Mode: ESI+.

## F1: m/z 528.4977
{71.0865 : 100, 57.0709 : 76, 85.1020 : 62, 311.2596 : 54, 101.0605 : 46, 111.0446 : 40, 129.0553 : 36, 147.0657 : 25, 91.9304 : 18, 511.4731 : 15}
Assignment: Ion C32H66NO4+, likely [M+NH4]+ of C32H62O4; structure open. Likely class: Fatty Acyls. Observed at 12.2 min.
Candidates for C32H62O4 [M+NH4]+, with the chance of each: bis(11-methyldodecyl) hexanedioate, CC(C)CCCCCCCCCCOC(=O)CCCCC(=O)OCCCCCCCCCCC(C)C, p=23% | ditridecyl hexanedioate, CCCCCCCCCCCCCOC(=O)CCCCC(=O)OCCCCCCCCCCCCC, p=6% | bis(3-butylnonyl) hexanedioate, CCCCCCC(CCCC)CCOC(=O)CCCCC(=O)OCCC(CCCC)CCCCCC, p=5% | other, p=66%
Annotated peaks: 511.4731 C32H63O4+ | 147.0657 C6H11O4+ | 129.0553 C6H9O3+ | 111.0446 C6H7O2+ | 101.0605 C5H9O2+ | 85.1020 C6H13+ | 71.0865 C5H11+ | 57.0709 C4H9+

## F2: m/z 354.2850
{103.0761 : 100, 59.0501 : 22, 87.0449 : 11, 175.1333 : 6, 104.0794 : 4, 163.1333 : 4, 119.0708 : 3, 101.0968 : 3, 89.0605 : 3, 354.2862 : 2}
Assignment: Ion C17H40NO6+, likely [M+NH4]+ of C17H36O6; structure open. Observed at 12.2 min.
Candidates for C17H36O6 [M+NH4]+, with the chance of each: CCCCOCCOCCOCOCCOCCOCCCC, p=42% | other, p=58%
Annotated peaks: 354.2862 C17H40NO6+ precursor | 175.1333 C9H19O3+ | 103.0761 C5H11O2+ | 87.0449 C4H7O2+ | 59.0501 C3H7O+

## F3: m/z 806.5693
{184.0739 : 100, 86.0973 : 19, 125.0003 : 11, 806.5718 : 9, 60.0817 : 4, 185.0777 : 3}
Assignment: [M+H]+ of PC 38:6, C46H80NO8P (rule-based lipid annotation). Sum composition; the individual chains are not resolved. Observed at 12.2 min.
Annotated peaks: 806.5718 C46H81NO8P+ precursor | 125.0003 C2H6O4P+ | 86.0973 C5H12N+

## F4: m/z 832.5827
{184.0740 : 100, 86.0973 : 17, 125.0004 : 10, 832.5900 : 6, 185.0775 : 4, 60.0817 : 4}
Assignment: Level 3: PC 40:7 | C48H82NO8P | [M+H]+. Sum composition; the individual chains are not resolved. Observed at 12.2 min.
Annotated peaks: 832.5900 C48H83NO8P+ precursor | 125.0004 C2H6O4P+ | 86.0973 C5H12N+

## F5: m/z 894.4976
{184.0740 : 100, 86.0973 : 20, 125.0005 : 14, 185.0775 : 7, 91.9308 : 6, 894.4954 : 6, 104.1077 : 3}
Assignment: Unknown. Observed at 12.2 min.

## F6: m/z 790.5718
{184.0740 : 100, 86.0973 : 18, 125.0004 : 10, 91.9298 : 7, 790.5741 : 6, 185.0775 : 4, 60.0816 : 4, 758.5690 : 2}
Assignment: ether phosphatidylcholine; PC O-38:7; C46H80NO7P; [M+H]+. Only the total of carbons and double bonds is known. Observed at 12.1 min.
Annotated peaks: 790.5741 C46H81NO7P+ precursor | 125.0004 C2H6O4P+ | 86.0973 C5H12N+ | 60.0816 C3H10N+

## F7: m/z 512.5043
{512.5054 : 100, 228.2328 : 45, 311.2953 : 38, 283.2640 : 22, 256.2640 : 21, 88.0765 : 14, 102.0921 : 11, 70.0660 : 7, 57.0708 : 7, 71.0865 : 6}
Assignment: Ion formula C32H66NO3+; adduct and structure open. Observed at 12.2 min.
Annotated peaks: 512.5054 C32H66NO3+ precursor | 311.2953 C20H39O2+ | 283.2640 C18H35O2+ | 256.2640 C16H34NO+ | 228.2328 C14H30NO+ | 102.0921 C5H12NO+ | 88.0765 C4H10NO+ | 71.0865 C5H11+ | 70.0660 C4H8N+ | 57.0708 C4H9+

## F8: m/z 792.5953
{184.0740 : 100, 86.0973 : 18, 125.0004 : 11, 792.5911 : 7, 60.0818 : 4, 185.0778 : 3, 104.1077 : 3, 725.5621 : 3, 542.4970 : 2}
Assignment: Lipid: PC O-38:6 (C46H82NO7P, [M+H]+). Observed at 12.2 min.
Annotated peaks: 792.5911 C46H83NO7P+ precursor | 125.0004 C2H6O4P+ | 86.0973 C5H12N+

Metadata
Source: Homo sapiens
Mass spectrometer: Q-Exactive
Study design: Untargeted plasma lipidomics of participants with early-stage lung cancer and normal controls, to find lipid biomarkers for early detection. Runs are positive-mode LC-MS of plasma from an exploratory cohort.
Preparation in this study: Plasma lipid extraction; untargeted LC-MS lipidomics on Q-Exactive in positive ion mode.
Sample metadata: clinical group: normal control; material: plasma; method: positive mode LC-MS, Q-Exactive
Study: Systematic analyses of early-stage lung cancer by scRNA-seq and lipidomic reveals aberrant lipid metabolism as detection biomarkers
